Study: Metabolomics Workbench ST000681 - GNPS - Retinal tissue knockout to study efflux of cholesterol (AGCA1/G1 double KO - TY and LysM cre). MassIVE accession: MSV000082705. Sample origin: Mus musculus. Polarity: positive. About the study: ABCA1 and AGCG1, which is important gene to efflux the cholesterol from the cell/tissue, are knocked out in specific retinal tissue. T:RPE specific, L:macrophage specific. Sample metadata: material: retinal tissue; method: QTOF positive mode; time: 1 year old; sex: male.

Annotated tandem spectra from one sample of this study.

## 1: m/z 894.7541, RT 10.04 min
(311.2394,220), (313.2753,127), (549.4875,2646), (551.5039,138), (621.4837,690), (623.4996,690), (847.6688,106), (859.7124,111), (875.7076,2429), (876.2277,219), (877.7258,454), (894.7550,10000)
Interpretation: Lipid: TG 54:7 (C57H96O6, [M+NH4]+).
Peak assignments: 311.2394 = C22H31O+; 313.2753 = C19H37O3+; 549.4875 = C35H65O4+; 551.5039 = C35H67O4+; 877.7258 = C57H97O6+ (loss of NH3); 894.7550 = C57H100NO6+ (precursor)

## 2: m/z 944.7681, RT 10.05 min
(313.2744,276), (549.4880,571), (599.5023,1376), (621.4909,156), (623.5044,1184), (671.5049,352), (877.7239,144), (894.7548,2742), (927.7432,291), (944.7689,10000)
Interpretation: The ion is C61H102NO6+. Class: Glycerolipids.
Peak assignments: 313.2744 = C19H37O3+; 549.4880 = C35H65O4+; 599.5023 = C39H67O4+; 621.4909 = C41H65O4+; 623.5044 = C41H67O4+; 671.5049 = C45H67O4+; 877.7239 = C57H97O6+ (loss of C4H5N); 894.7548 = C57H100NO6+ (loss of C4H2); 927.7432 = C61H99O6+ (loss of NH3); 944.7689 = C61H102NO6+ (precursor)

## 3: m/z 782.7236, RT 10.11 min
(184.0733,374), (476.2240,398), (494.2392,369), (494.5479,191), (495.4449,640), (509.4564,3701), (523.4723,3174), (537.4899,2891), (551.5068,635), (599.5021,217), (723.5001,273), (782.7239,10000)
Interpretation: [M+NH4]+ of TG 45:0, C48H92O6 (rule-based lipid annotation).
Peak assignments: 495.4449 = C31H59O4+; 509.4564 = C32H61O4+; 523.4723 = C33H63O4+; 537.4899 = C34H65O4+; 551.5068 = C35H67O4+; 782.7239 = C48H96NO6+ (precursor)

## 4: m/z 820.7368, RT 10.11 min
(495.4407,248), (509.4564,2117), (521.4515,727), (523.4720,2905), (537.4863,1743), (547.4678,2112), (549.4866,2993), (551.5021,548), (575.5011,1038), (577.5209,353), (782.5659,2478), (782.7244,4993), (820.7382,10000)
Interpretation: The ion is C51H98NO6+. Class: Glycerolipids.
Peak assignments: 495.4407 = C31H59O4+; 509.4564 = C32H61O4+; 523.4720 = C33H63O4+; 537.4863 = C34H65O4+; 549.4866 = C35H65O4+; 551.5021 = C35H67O4+; 575.5011 = C37H67O4+; 577.5209 = C37H69O4+; 782.7244 = C48H96NO6+ (loss of C3H2); 820.7382 = C51H98NO6+ (precursor)

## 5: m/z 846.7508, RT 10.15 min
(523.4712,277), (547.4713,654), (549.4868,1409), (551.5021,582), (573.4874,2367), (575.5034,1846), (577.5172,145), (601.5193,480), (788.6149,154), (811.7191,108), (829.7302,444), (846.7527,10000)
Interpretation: Level 3: TG 50:3 | C53H96O6 | [M+NH4]+.
Peak assignments: 523.4712 = C33H63O4+; 547.4713 = C35H63O4+; 549.4868 = C35H65O4+; 551.5021 = C35H67O4+; 573.4874 = C37H65O4+; 575.5034 = C37H67O4+; 577.5172 = C37H69O4+; 601.5193 = C39H69O4+; 811.7191 = C53H95O5+ (loss of H2O + NH3); 829.7302 = C53H97O6+ (loss of NH3); 846.7527 = C53H100NO6+ (precursor)

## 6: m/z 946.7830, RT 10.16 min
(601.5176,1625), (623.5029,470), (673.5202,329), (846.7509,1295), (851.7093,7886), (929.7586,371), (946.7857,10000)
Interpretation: [M+NH4]+ of TG 58:9, C61H100O6 (rule-based lipid annotation). Sum composition; the individual chains are not resolved.
Peak assignments: 601.5176 = C39H69O4+; 623.5029 = C41H67O4+; 673.5202 = C45H69O4+; 851.7093 = C55H95O6+ (loss of C6H9N); 929.7586 = C61H101O6+ (loss of NH3); 946.7857 = C61H104NO6+ (precursor)

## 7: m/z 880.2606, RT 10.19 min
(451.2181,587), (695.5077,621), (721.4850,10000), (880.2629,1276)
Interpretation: No annotation.

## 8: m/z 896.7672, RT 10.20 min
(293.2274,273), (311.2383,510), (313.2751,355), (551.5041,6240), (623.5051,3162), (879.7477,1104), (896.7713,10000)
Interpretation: Lipid: TG 54:6 (C57H98O6, [M+NH4]+).
Peak assignments: 293.2274 = C22H29+; 311.2383 = C22H31O+; 313.2751 = C19H37O3+; 551.5041 = C35H67O4+; 623.5051 = C41H67O4+; 879.7477 = C57H99O6+ (loss of NH3); 896.7713 = C57H102NO6+ (precursor)

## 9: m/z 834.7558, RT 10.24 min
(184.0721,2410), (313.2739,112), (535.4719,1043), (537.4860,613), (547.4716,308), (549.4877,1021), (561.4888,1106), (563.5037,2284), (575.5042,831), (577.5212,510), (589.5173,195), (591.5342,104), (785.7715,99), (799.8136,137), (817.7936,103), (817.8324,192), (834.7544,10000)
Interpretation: [M+NH4]+ of TG 49:2, C52H96O6 (rule-based lipid annotation).
Peak assignments: 313.2739 = C19H37O3+; 535.4719 = C34H63O4+; 537.4860 = C34H65O4+; 547.4716 = C35H63O4+; 549.4877 = C35H65O4+; 561.4888 = C36H65O4+; 563.5037 = C36H67O4+; 575.5042 = C37H67O4+; 577.5212 = C37H69O4+; 589.5173 = C38H69O4+; 591.5342 = C38H71O4+; 834.7544 = C52H100NO6+ (precursor)

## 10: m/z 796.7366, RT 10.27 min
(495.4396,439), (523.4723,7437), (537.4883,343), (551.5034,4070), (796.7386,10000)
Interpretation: Level 3: TG 46:0 | C49H94O6 | [M+NH4]+.
Peak assignments: 495.4396 = C31H59O4+; 523.4723 = C33H63O4+; 537.4883 = C34H65O4+; 551.5034 = C35H67O4+; 796.7386 = C49H98NO6+ (precursor)

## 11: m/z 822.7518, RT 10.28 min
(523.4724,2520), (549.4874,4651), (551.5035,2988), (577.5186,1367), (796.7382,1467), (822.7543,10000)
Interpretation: The ion is C51H100NO6+. Class: Glycerolipids.
Peak assignments: 523.4724 = C33H63O4+; 549.4874 = C35H65O4+; 551.5035 = C35H67O4+; 577.5186 = C37H69O4+; 796.7382 = C49H98NO6+ (loss of C2H2); 822.7543 = C51H100NO6+ (precursor)

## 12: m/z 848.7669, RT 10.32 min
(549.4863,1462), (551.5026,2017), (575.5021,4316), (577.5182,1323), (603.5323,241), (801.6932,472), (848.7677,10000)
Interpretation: Lipid: TG 50:2 (C53H98O6, [M+NH4]+). Only the total of carbons and double bonds is known.
Peak assignments: 549.4863 = C35H65O4+; 551.5026 = C35H67O4+; 575.5021 = C37H67O4+; 577.5182 = C37H69O4+; 603.5323 = C39H71O4+; 848.7677 = C53H102NO6+ (precursor)

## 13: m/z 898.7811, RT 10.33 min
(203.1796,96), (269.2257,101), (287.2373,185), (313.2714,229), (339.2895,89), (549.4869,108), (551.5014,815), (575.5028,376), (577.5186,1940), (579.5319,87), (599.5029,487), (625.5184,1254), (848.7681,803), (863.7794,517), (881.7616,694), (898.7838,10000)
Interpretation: The ion is C57H104NO6+. Class: Glycerolipids.
Peak assignments: 203.1796 = C15H23+; 269.2257 = C20H29+; 287.2373 = C20H31O+; 339.2895 = C21H39O3+; 549.4869 = C35H65O4+; 551.5014 = C35H67O4+; 575.5028 = C37H67O4+; 577.5186 = C37H69O4+; 579.5319 = C37H71O4+; 599.5029 = C39H67O4+; 625.5184 = C41H69O4+; 848.7681 = C53H102NO6+ (loss of C4H2); 863.7794 = C57H101NO4+•; 881.7616 = C57H101O6+ (loss of NH3); 898.7838 = C57H104NO6+ (precursor)

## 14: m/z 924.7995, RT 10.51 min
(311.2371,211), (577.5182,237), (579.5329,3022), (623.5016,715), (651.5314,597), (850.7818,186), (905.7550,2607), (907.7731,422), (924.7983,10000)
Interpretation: [M+NH4]+ of TG 56:6, C59H102O6 (rule-based lipid annotation).
Peak assignments: 311.2371 = C22H31O+; 577.5182 = C37H69O4+; 579.5329 = C37H71O4+; 623.5016 = C41H67O4+; 651.5314 = C43H71O4+; 907.7731 = C59H103O6+ (loss of NH3); 924.7983 = C59H106NO6+ (precursor)

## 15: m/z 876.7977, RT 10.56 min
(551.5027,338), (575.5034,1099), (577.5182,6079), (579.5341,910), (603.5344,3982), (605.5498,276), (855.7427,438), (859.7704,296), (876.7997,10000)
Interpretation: Lipid: TG 52:2 (C55H102O6, [M+NH4]+).
Peak assignments: 551.5027 = C35H67O4+; 575.5034 = C37H67O4+; 577.5182 = C37H69O4+; 579.5341 = C37H71O4+; 603.5344 = C39H71O4+; 605.5498 = C39H73O4+; 859.7704 = C55H103O6+ (loss of NH3); 876.7997 = C55H106NO6+ (precursor)

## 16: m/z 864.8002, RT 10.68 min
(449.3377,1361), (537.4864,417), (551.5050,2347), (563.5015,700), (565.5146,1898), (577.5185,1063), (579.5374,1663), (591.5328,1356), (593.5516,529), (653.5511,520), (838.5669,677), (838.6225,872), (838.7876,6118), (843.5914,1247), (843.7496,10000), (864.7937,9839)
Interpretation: The ion is best explained as C54H106NO6+.
Peak assignments: 537.4864 = C34H65O4+; 551.5050 = C35H67O4+; 563.5015 = C36H67O4+; 577.5185 = C37H69O4+; 579.5374 = C37H71O4+; 591.5328 = C38H71O4+; 593.5516 = C38H73O4+; 838.7876 = C52H104NO6+ (loss of C2H2); 864.7937 = C54H106NO6+ (precursor)

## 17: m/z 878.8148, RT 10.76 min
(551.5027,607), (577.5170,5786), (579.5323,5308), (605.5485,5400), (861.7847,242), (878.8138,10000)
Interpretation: triacylglycerol; TG 52:1; C55H104O6; [M+NH4]+.
Peak assignments: 551.5027 = C35H67O4+; 577.5170 = C37H69O4+; 579.5323 = C37H71O4+; 605.5485 = C39H73O4+; 878.8138 = C55H108NO6+ (precursor)

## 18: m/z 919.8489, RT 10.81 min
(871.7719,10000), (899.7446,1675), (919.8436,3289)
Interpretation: No confident match or formula.

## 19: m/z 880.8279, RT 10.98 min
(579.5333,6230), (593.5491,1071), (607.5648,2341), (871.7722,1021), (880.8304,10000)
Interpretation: triacylglycerol; TG 52:0; C55H106O6; [M+NH4]+.
Peak assignments: 579.5333 = C37H71O4+; 593.5491 = C38H73O4+; 607.5648 = C39H75O4+; 880.8304 = C55H110NO6+ (precursor)

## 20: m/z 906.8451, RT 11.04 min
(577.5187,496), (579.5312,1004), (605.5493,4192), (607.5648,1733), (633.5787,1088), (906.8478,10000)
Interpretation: triacylglycerol; TG 54:1; C57H108O6; [M+NH4]+. Only the total of carbons and double bonds is known.
Peak assignments: 577.5187 = C37H69O4+; 605.5493 = C39H73O4+; 607.5648 = C39H75O4+; 633.5787 = C41H77O4+; 906.8478 = C57H112NO6+ (precursor)

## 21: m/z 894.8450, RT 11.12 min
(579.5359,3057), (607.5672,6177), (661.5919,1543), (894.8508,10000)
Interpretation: Likely formula C56H108O6 ([M+NH4]+, ion C56H112NO6+). Class: Glycerolipids.
Peak assignments: 579.5359 = C37H71O4+; 607.5672 = C39H75O4+; 894.8508 = C56H112NO6+ (precursor)

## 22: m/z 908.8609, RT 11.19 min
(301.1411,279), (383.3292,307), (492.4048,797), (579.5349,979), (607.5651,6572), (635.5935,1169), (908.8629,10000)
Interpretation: triacylglycerol; TG 54:0; C57H110O6; [M+NH4]+.
Peak assignments: 383.3292 = C27H43O+; 492.4048 = C30H54NO4+; 579.5349 = C37H71O4+; 607.5651 = C39H75O4+; 908.8629 = C57H114NO6+ (precursor)

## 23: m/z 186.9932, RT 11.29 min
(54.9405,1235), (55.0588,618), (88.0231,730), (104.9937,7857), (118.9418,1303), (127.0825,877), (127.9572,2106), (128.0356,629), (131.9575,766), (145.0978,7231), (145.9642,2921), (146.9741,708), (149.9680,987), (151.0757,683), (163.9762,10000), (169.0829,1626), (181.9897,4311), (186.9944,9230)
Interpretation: Unassigned.

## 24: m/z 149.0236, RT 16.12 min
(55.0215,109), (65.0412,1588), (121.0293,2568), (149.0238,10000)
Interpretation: The ion is C8H5O3+.
Peak assignments: 121.0293 = C7H5O2+ (loss of CO); 149.0238 = C8H5O3+ (precursor)
